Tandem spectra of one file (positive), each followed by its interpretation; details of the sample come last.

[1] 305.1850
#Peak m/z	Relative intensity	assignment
95.087	584
108.081	1249	C7H10N+
110.097	522	C7H12N+
120.082	732
121.088	774
124.076	1815	C7H10NO+
138.091	2004	C8H12NO+
162.091	612	C10H12NO+
166.086	1337	C9H12NO2+
167.093	460
180.101	10000	C10H14NO2+
181.104	622
245.164	1580	C15H21N2O+ (loss of C2H4O2)
Annotation: Ion formula C17H25N2O3+; adduct and structure open. (p = 0.98). Elutes at 3.7 min.

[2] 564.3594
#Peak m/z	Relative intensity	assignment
87.047	640
89.061	8237
120.080	555
131.071	711	C6H11O3+
133.086	10000	C6H13O3+ (piece *CCOCCOCCO)
134.089	909
175.096	739	C8H15O4+
177.111	4653	C8H17O4+ (piece *CCOCCOCCOCCO)
221.139	1072	C13H19NO2+•
265.160	506
337.108	512
547.336	1499
548.331	555
564.361	583	C24H54NO13+ precursor
Annotation: dodecaethylene glycol, OCCOCCOCCOCCOCCOCCOCCOCCOCCOCCOCCOCCO; C24H50O13, [M+NH4]+. No standard was run. (p = 0.94). Elutes at 3.4 min.
Chance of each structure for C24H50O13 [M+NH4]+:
  dodecaethylene glycol, OCCOCCOCCOCCOCCOCCOCCOCCOCCOCCOCCOCCO: 94%
  not listed: 6%

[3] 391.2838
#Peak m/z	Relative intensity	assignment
107.086	952
133.101	1094	C10H13+
145.101	5625	C11H13+
147.116	1573	C11H15+
149.132	2240	C11H17+
159.116	1472	C12H15+
161.132	1196	C12H17+
199.147	2372	C15H19+
201.163	1783	C15H21+
213.163	1746	C16H21+
215.179	2502	C16H23+
227.178	1044	C17H23+
309.257	10000	C23H33+ (loss of CH6O4)
310.261	2079
319.241	919	C24H31+ (loss of H8O4)
337.252	2166	C24H33O+ (loss of 3 H2O)
355.262	5161	C24H35O2+ (loss of 2 H2O)
356.265	955
Annotation: [M+H]+, C24H38O4, CC(CCC(=O)O)C1CCC2C3CCC4CC(O)CCC4(C)C3CC(=O)C12C, 12-Ketolithocholic acid [level 2]. Elutes at 5.7 min.

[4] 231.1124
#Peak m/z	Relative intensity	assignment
109.103	470
118.065	532	C8H8N+
130.065	3032	C9H8N+ indolylmethyl (quinolinium)
141.067	475
143.072	7554	C10H9N+•
144.079	1986
145.085	611
146.060	1602	C9H8NO+ (loss of C4H7NO)
154.065	1681	C11H8N+ (loss of C2H7NO2)
156.077	809
157.089	2321	C11H11N+•
158.095	10000	C11H12N+ (loss of C2H3NO2)
159.101	504
167.074	922
168.079	3406
169.087	1047	C12H11N+•
172.075	430
188.071	526
Annotation: Level 2: Tetrahydroharman-3-carboxylic acid | C13H14N2O2 | [M+H]+ | CC1NC(C(=O)O)Cc2c1[nH]c1ccccc21 A positional isomer or stereoisomer could give the same spectrum. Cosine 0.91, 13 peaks. Elutes at 2.5 min.

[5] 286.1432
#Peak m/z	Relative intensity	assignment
115.054	1715	C9H7+
131.049	1089
135.044	3135	C8H7O2+
143.049	2050	C10H7O+
151.098	497
159.043	490	C10H7O2+
161.059	439
171.043	1987	C11H7O2+
173.060	748	C11H9O2+ (piece *C=CC=Cc1ccc2c(c1)OCO2)
201.054	10000	C12H9O3+ (piece *C(=O)C=CC=Cc1ccc2c(c1)OCO2)
202.056	1362
286.142	1716	C17H20NO3+ precursor
Annotation: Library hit: Piperine; C17H19NO3; [M+H]+; O=C(C=CC=Cc1ccc2c(c1)OCO2)N1CCCCC1. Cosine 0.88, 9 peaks. Elutes at 5.5 min.

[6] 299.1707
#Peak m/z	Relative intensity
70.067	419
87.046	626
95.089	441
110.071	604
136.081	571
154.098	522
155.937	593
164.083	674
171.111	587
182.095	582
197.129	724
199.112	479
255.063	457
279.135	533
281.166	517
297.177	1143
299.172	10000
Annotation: No annotation. Elutes at 2.4 min.

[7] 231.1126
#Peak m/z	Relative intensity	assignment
118.064	588	C8H8N+
130.065	1530	C9H8N+ indolylmethyl (quinolinium)
143.072	5225	C10H9N+•
144.079	913
146.059	1056
154.064	953	C11H8N+ (loss of C2H7NO2)
156.081	679	C11H10N+ (loss of C2H5NO2)
158.096	10000	C11H12N+ (loss of C2H3NO2)
159.101	867
168.080	3152	C12H10N+ (loss of CH5NO2)
169.086	1044
188.071	548	C11H10NO2+ (loss of C2H5N)
Annotation: [M+H]+ of Tetrahydroharman-3-carboxylic acid (C13H14N2O2); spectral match. c12ccccc1c1c([nH]2)C(C)NC(C(=O)O)C1. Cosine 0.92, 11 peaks. Elutes at 2.0 min.

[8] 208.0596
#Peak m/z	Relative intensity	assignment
92.050	446
116.049	1912	C8H6N+ (loss of C2H4O4)
134.060	1409	C8H8NO+ (loss of C2H2O3)
144.044	3384	C9H6NO+ (loss of CH2O2 + H2O)
148.038	559	C8H6NO2+ (loss of C2H4O2)
162.054	10000	C9H8NO2+ (loss of CH2O2)
163.057	932
Annotation: Likely formula C10H9NO4 ([M+H]+, ion C10H10NO4+). Likely class: Indoles and derivatives. (p = 1.00). Elutes at 1.8 min.
Chance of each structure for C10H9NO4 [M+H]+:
  2-(7-hydroxy-2-oxo-1,3-dihydroindol-3-yl)acetic acid, O=C(O)CC1C(=O)Nc2c(O)cccc21: 14%
  2-(6-hydroxy-2-oxo-1,3-dihydroindol-3-yl)acetic acid, O=C(O)CC1C(=O)Nc2cc(O)ccc21: 5%
  2-(5-hydroxy-2-oxo-1,3-dihydroindol-3-yl)acetic acid, O=C(O)CC1C(=O)Nc2ccc(O)cc21 (in silico): 3%
  not listed: 78%

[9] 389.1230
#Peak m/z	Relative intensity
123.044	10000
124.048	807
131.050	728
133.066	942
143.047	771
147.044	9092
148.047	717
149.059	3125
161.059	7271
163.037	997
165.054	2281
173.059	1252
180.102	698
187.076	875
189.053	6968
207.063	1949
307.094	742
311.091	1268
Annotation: Unassigned. Elutes at 3.3 min.

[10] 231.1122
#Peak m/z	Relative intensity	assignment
130.064	2443	C9H8N+ indolylmethyl (quinolinium)
143.073	3440	C10H9N+•
144.077	583
146.060	804	C9H8NO+ (loss of C4H7NO)
154.063	1078
156.081	1685	C11H10N+ (loss of C2H5NO2)
157.088	1289	C11H11N+•
158.096	10000	C11H12N+ (loss of C2H3NO2)
159.100	804
168.081	3142	C12H10N+ (loss of CH5NO2)
172.078	519
188.070	548	C11H10NO2+ (loss of C2H5N)
214.085	764
Annotation: Neutral formula C13H14N2O2 ([M+H]+); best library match Tetrahydroharman-3-carboxylic acid, SMILES CC1NC(C(=O)O)Cc2c1[nH]c1ccccc21. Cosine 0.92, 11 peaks. Elutes at 2.0 min.

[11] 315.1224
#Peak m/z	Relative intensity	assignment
93.070	524	C7H9+
105.034	2815	C7H5O+
105.070	1969	C8H9+
107.049	1769	C7H7O+
121.065	1016	C8H9O+
123.044	6367	C7H7O2+
133.065	10000	C9H9O+
134.069	1010
145.065	5151	C10H9O+
149.059	8643	C9H9O2+
150.064	1462
161.060	1384	C10H9O2+
165.053	742	C9H9O3+
175.076	859
256.073	578
261.089	660
264.075	667
279.101	874	C18H15O3+ (loss of 2 H2O)
Annotation: Likely formula C18H18O5 ([M+H]+, ion C18H19O5+). (p = 0.91). Elutes at 3.9 min.
Chance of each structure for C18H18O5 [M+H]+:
  5-Hydroxyenterolactone, O=C1OCC(Cc2cccc(O)c2)C1Cc1cc(O)cc(O)c1: 21%
  4'-Hydroxyenterolactone, O=C1OCC(Cc2ccc(O)c(O)c2)C1Cc1cccc(O)c1: 10%
  4-Hydroxyenterolactone, O=C1OCC(Cc2cccc(O)c2)C1Cc1ccc(O)c(O)c1: 8%
  2-Hydroxyenterolactone, O=C1OCC(Cc2cccc(O)c2)C1Cc1cccc(O)c1O: 4%
  6-Hydroxyenterolactone, O=C1OCC(Cc2cccc(O)c2)C1Cc1cc(O)ccc1O: 4%
  not listed: 53%

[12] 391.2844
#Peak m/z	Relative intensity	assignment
105.069	1595	C8H9+
107.085	2026	C8H11+
121.100	1465	C9H13+
145.100	8184	C11H13+
147.116	4951	C11H15+
149.132	2010	C11H17+
159.117	1805	C12H15+
161.132	1874	C12H17+
199.146	4136
201.163	2771	C15H21+
213.163	2341	C16H21+
215.177	2698
309.258	10000	C23H33+ (loss of CH6O4)
310.262	2289
325.252	3911
337.252	3254	C24H33O+ (loss of 3 H2O)
355.260	4463
373.277	1354
Annotation: Level 2: 12-Ketolithocholic acid | C24H38O4 | [M+H]+ | C12(C)C(=O)CC3C(CCC4CC(O)CCC43C)C1CCC2C(C)CCC(=O)O. Elutes at 5.8 min.

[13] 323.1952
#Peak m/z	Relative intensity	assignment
95.087	907
108.081	8032	C7H10N+
109.085	942
111.055	1648	C5H7N2O+
120.080	706	C8H10N+
124.075	1227	C7H10NO+
138.092	1733	C8H12NO+
150.091	696	C9H12NO+
156.102	2319	C8H14NO2+
166.086	1583	C9H12NO2+
167.091	1062
168.102	6313	C9H14NO2+
179.116	977
180.101	10000	C10H14NO2+
181.106	1564
245.165	1614	C15H21N2O+ (loss of C2H6O3)
246.165	681
305.182	681
Annotation: Tentative composition C17H27N2O4+. (p = 0.64). Elutes at 3.8 min.

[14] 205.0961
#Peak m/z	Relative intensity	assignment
91.056	753
115.055	2766	C9H7+ (loss of C2H6N2O2)
116.060	477
117.058	1890	C8H7N+•
118.065	10000	C8H8N+ (piece *c1c[nH]c2ccccc12)
119.070	1173
130.065	3186	C9H8N+ indolylmethyl (quinolinium)
132.081	2708	C9H10N+ (piece *Cc1c[nH]c2ccccc12)
142.065	2126	C10H8N+ (loss of CH5NO2)
143.072	5972	C10H9N+•
144.080	5732	C10H10N+ (loss of CH3NO2)
145.086	448
146.059	9380	C9H8NO+ (loss of C2H5NO)
147.064	662
155.062	442
159.091	1521	C10H11N2+ tryptophan immonium
170.060	2415	C11H8NO+ (loss of H2O + NH3)
188.069	1801
Annotation: C11H12N2O2, seen as [M+H]+. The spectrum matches Tryptophan, NC(Cc1c[nH]c2ccccc12)C(=O)O (MSI level 2). No standard was run, so an isomer is possible. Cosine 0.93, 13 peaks. Elutes at 0.9 min.

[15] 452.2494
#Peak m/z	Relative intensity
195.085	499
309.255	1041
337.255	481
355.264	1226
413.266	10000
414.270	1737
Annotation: Unknown. Elutes at 5.7 min.

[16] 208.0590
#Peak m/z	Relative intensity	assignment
116.050	702	C8H6N+ (loss of C2H4O4)
134.059	989	C8H8NO+ (loss of C2H2O3)
144.043	6201	C9H6NO+ (loss of CH2O2 + H2O)
145.048	830
146.059	455	C9H8NO+ (loss of CH2O3)
148.039	1631	C8H6NO2+ (loss of C2H4O2)
162.054	10000	C9H8NO2+ (loss of CH2O2)
163.056	689
Annotation: Likely formula C10H9NO4 ([M+H]+, ion C10H10NO4+). Likely class: Indoles and derivatives. (p = 0.99). Elutes at 0.8 min.
Chance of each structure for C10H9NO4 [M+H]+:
  2-(7-hydroxy-2-oxo-1,3-dihydroindol-3-yl)acetic acid, O=C(O)CC1C(=O)Nc2c(O)cccc21: 14%
  2-(6-hydroxy-2-oxo-1,3-dihydroindol-3-yl)acetic acid, O=C(O)CC1C(=O)Nc2cc(O)ccc21: 5%
  2-(5-hydroxy-2-oxo-1,3-dihydroindol-3-yl)acetic acid, O=C(O)CC1C(=O)Nc2ccc(O)cc21 (in silico): 3%
  not listed: 78%

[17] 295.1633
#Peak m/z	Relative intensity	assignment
83.050	563	C5H7O+
101.061	810
120.081	461	C8H10N+
133.074	1174
136.076	608	C8H10NO+
177.101	889
195.112	9209	C10H15N2O2+
237.111	484	C13H17O4+ (loss of C2H6N2)
295.163	10000	C15H23N2O4+ precursor
Annotation: Ion formula C15H23N2O4+; adduct and structure open. (p = 1.00). Elutes at 2.4 min.

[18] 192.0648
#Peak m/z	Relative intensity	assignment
110.071	666
118.067	637
123.042	465
128.049	6387	C9H6N+ (loss of CH2O2 + H2O)
129.052	948
132.044	1948	C8H6NO+ (loss of C2H4O2)
138.066	2197
146.060	10000	C9H8NO+ (loss of CH2O2)
147.064	651
Annotation: Level 2: (2-oxo-2,3-dihydro-1H-indol-3-yl)acetic acid | C10H9NO3 | [M+H]+ | O=C(O)CC1C(=O)Nc2ccccc21 Could also be 2-oxo-1,2,3,4-tetrahydroquinoline-4-carboxylic acid (O=C1CC(C(=O)O)c2ccccc2N1). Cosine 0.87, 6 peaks. Elutes at 2.7 min.

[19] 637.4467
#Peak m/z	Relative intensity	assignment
121.101	443	C9H13+
165.126	465	C11H17O+
255.210	1498	C19H27+
273.220	4128	C19H29O+
274.224	866
283.204	485	C20H27O+
301.215	2383	C20H29O2+
302.219	553
319.226	10000	C20H31O3+
320.229	2275
Annotation: Ion formula C40H61O6+; adduct and structure open. (p = 1.00). Elutes at 5.9 min.

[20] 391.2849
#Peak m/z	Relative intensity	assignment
107.086	2822	C8H11+
121.101	1699	C9H13+
133.101	1798	C10H13+
145.100	1910
147.117	3938	C11H15+
159.115	2234
161.132	4097	C12H17+
199.147	2698	C15H19+
201.162	2466
213.164	2162	C16H21+
215.179	5859	C16H23+
309.257	4636	C23H33+ (loss of CH6O4)
319.242	1835	C24H31+ (loss of H8O4)
327.267	5210	C23H35O+ (loss of CH2O2 + H2O)
337.251	3198	C24H33O+ (loss of 3 H2O)
355.263	10000	C24H35O2+ (loss of 2 H2O)
356.266	2502
373.271	1942	C24H37O3+ (loss of H2O)
Annotation: Neutral formula C24H38O4 ([M+H]+); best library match 12-Ketolithocholic acid, SMILES CC(CCC(=O)O)C1CCC2C3CCC4CC(O)CCC4(C)C3CC(=O)C12C. Elutes at 5.5 min.

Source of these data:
Source: Homo sapiens
Instrument: maXis
Preparation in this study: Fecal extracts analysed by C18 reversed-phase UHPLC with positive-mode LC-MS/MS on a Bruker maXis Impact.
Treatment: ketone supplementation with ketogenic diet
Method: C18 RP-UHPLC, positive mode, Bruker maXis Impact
Time: post supplementation
Material: feces
Study: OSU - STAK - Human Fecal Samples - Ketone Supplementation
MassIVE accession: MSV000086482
